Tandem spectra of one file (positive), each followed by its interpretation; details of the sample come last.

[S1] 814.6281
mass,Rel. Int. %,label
184.0732,24,C5H15NO4P+
185.0761,1,
811.6642,4,
812.0234,1,
812.6608,23,
814.6304,100,C46H89NO8P+ (precursor)
Interpretation: Level 3: PC 38:2 | C46H88NO8P | [M+H]+. RT = 7.7 min

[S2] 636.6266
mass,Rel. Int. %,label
250.2523,10,C17H32N+
252.2681,3,
264.2684,30,C18H34N+
282.2787,4,C18H36NO+
391.2852,2,
600.6053,9,C41H78NO+ (loss of 2 H2O)
618.6182,100,C41H80NO2+ (loss of H2O)
636.6276,18,C41H82NO3+ (precursor)
Interpretation: Composition C41H82NO3+; not identified further. (p = 1.00). RT = 8.8 min

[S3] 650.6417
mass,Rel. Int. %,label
252.2666,2,
264.2675,33,C18H34N+
266.2817,4,
278.2823,17,C19H36N+
282.2787,5,C18H36NO+
296.2957,2,
449.3372,4,
602.6212,5,C41H80NO+ (loss of CH4O2)
614.6212,8,C42H80NO+ (loss of 2 H2O)
620.6310,9,C41H82NO2+ (loss of CH2O)
632.6318,100,C42H82NO2+ (loss of H2O)
650.6423,29,C42H84NO3+ (precursor)
Interpretation: ceramide; Cer 42:1;O2; C42H83NO3; [M+H]+. Only the total of carbons and double bonds is known. RT = 8.9 min

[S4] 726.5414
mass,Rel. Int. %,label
184.0729,1,C5H15NO4P+
292.2994,1,
305.2821,1,
337.2730,32,C21H37O3+
339.2889,1,
363.2874,4,C23H39O3+
364.2592,2,C18H39NO4P+
390.2754,16,C20H41NO4P+
460.2806,2,C23H43NO6P+
577.5173,34,C37H69O4+
585.5220,26,C39H69O3+
708.5326,1,
718.5439,31,
726.5410,100,C41H77NO7P+ (precursor)
Interpretation: Likely formula C41H76NO7P ([M+H]+, ion C41H77NO7P+). (p = 0.97). RT = 6.9 min

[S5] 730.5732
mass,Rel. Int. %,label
135.1161,2,C10H15+
184.0719,5,C5H15NO4P+
247.2423,1,
265.2499,2,
301.1383,2,
307.2986,4,C21H39O+
308.2967,2,
339.2892,52,C21H39O3+
392.2932,23,
413.2662,32,C19H42O7P+
462.3004,3,C23H45NO6P+
589.5519,13,C39H73O3+
712.5603,2,
730.5723,100,C41H81NO7P+ (precursor)
Interpretation: Composition C41H81NO7P+; not identified further. (p = 1.00). RT = 7.9 min

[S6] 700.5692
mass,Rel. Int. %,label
119.0856,2,
252.2673,3,
264.2677,47,C18H34N+
282.2776,4,C18H36NO+
490.4967,2,
502.4956,12,C34H64NO+
504.5126,3,
520.5063,48,C34H66NO2+
538.5179,7,C34H68NO3+
682.5593,100,C40H76NO7+ (loss of H2O)
683.4764,24,
700.5695,42,C40H78NO8+ (precursor)
Interpretation: [M+H]+ of HexCer 18:1;O2/16:0, C40H77NO8 (rule-based lipid annotation). RT = 6.2 min

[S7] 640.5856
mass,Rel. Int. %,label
149.0223,8,
219.0581,8,
262.2516,6,C18H32N+
264.2700,30,C18H34N+
279.0925,9,
279.1086,6,
339.2877,38,C21H39O3+
341.3058,44,C21H41O3+
605.5472,100,C39H73O4+ (loss of H2O + NH3)
612.6141,6,
623.5639,6,C39H75O5+ (loss of NH3)
630.4780,7,
630.6166,43,
640.5892,34,C39H78NO5+ (precursor)
Interpretation: Composition C39H78NO5+; not identified further. (p = 1.00). RT = 8.6 min

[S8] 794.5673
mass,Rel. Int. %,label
125.0000,3,
184.0732,100,C5H15NO4P+
185.0756,4,
522.3553,2,
758.5648,4,
780.5483,5,C44H79NO8P+ (loss of CH2)
782.5715,2,
784.5825,99,
785.5900,3,
786.5894,2,
794.5765,39,C45H81NO8P+ (precursor)
Interpretation: Composition C45H81NO8P+; not identified further. (p = 0.95). RT = 6.5 min

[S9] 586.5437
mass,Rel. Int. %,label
239.2372,3,
285.2398,6,
313.2718,76,C19H37O3+
341.3054,11,C21H41O3+
551.5016,100,C35H67O4+ (loss of H2O + NH3)
569.5005,4,
586.5389,20,C35H72NO5+ (precursor)
Interpretation: Likely formula C35H68O5 ([M+NH4]+, ion C35H72NO5+). (p = 0.98). RT = 8.0 min

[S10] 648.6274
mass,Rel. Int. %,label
250.2526,2,
262.2530,28,C18H32N+
264.2684,9,C18H34N+
280.2634,4,
612.6061,9,C42H78NO+ (loss of 2 H2O)
630.6180,100,C42H80NO2+ (loss of H2O)
648.6277,25,C42H82NO3+ (precursor)
Interpretation: Likely formula C42H81NO3 ([M+H]+, ion C42H82NO3+). (p = 0.99). RT = 8.7 min

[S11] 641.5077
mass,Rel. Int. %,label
337.2728,12,
339.2892,13,C21H39O3+
601.5182,47,
619.5281,7,
636.5550,19,
641.5104,100,C39H70NaO5+ (precursor)
Interpretation: Likely formula C39H70O5 ([M+Na]+, ion C39H70NaO5+). Likely class: Glycerolipids. (p = 0.91). RT = 7.8 min

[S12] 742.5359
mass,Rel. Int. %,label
184.0727,17,C5H15NO4P+
445.3662,2,
601.5184,100,C39H69O4+
Interpretation: Composition C41H77NO8P+; not identified further. (p = 0.92). RT = 6.6 min

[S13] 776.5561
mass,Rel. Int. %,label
184.0731,37,C5H15NO4P+
185.0760,7,
186.0775,3,
294.3152,2,
307.2999,3,
385.2740,100,C25H37O3+
392.2922,43,
508.2816,6,C27H43NO6P+
579.5329,28,C37H71O4+
635.5391,25,C43H71O3+
720.5861,38,
758.5458,3,
774.0965,3,
Interpretation: Composition C45H79NO7P+; not identified further. (p = 0.98). RT = 7.3 min

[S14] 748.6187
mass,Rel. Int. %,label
184.0731,23,C5H15NO4P+
339.2886,14,C21H39O3+
449.3351,1,
603.5322,18,C39H71O4+
607.5631,14,C39H75O4+
621.5443,2,
638.5721,12,
746.2100,1,
748.6171,100,C42H87NO7P+ (precursor)
Interpretation: Level 3: PC O-34:0 | C42H86NO7P | [M+H]+. RT = 8.0 min

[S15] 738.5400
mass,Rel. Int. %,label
203.1779,2,C15H23+
269.2257,1,
280.2997,2,C19H38N+
293.2821,2,C20H37O+
361.2720,39,C23H37O3+
378.2754,20,C19H41NO4P+
484.2811,3,C25H43NO6P+
597.5217,11,C40H69O3+
720.5344,1,
738.5410,100,C42H77NO7P+ (precursor)
Interpretation: Likely formula C42H76NO7P ([M+H]+, ion C42H77NO7P+). (p = 0.99). RT = 7.0 min

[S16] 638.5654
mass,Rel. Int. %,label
265.2533,2,
339.2888,100,C21H39O3+
449.3346,10,
603.5319,66,C39H71O4+ (loss of H2O + NH3)
621.5432,7,C39H73O5+ (loss of NH3)
638.5722,46,C39H76NO5+ (precursor)
Interpretation: Likely formula C39H72O5 ([M+NH4]+, ion C39H76NO5+). (p = 1.00). RT = 8.0 min

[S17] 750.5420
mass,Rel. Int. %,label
184.0733,1,C5H15NO4P+
203.1792,1,
269.2257,1,
292.2995,1,
361.2744,27,C23H37O3+
364.2608,4,
387.2896,11,C25H39O3+
390.2768,16,
484.2816,2,C25H43NO6P+
609.5239,15,C41H69O3+
732.5318,1,C43H75NO6P+ (loss of H2O)
742.5732,3,
748.1404,1,
750.5417,100,C43H77NO7P+ (precursor)
Interpretation: Likely formula C43H76NO7P ([M+H]+, ion C43H77NO7P+). (p = 0.99). RT = 6.8 min

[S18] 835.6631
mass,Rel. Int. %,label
626.5823,2,
652.5992,9,
750.5743,5,C42H82NNaO6P+ (loss of C5H11N)
776.5920,18,C44H84NNaO6P+ (loss of C3H9N)
809.5804,1,
809.6488,16,
832.9851,1,
835.6647,100,C47H93N2NaO6P+ (precursor)
Interpretation: Likely formula C47H93N2O6P ([M+Na]+, ion C47H93N2NaO6P+). (p = 0.96). RT = 8.0 min

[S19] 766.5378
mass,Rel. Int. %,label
184.0730,40,C5H15NO4P+
339.2891,7,C21H39O3+
581.5394,2,
625.5184,100,C41H69O4+
731.6044,13,
754.5722,18,
758.5685,30,
Interpretation: Composition C43H77NO8P+; not identified further. (p = 1.00). RT = 6.6 min

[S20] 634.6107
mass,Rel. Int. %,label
236.2368,12,C16H30N+
250.2522,15,C17H32N+
262.2524,48,C18H32N+
264.2683,7,C18H34N+
280.2620,8,C18H34NO+
419.3513,45,
475.4124,60,
531.4800,5,
548.5031,39,C35H66NO3+ (loss of C6H14)
590.5865,33,C39H76NO2+ (loss of C2H4O)
598.5901,9,C41H76NO+ (loss of 2 H2O)
608.5927,5,C39H78NO3+ (loss of C2H2)
616.6027,100,C41H78NO2+ (loss of H2O)
634.6122,24,C41H80NO3+ (precursor)
Interpretation: Composition C41H80NO3+; not identified further. (p = 0.99). RT = 8.4 min

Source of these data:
Species: Homo sapiens
Study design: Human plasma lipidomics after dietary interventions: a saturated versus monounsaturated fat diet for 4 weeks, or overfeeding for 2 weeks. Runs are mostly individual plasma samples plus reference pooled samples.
Material: plasma
Dataset: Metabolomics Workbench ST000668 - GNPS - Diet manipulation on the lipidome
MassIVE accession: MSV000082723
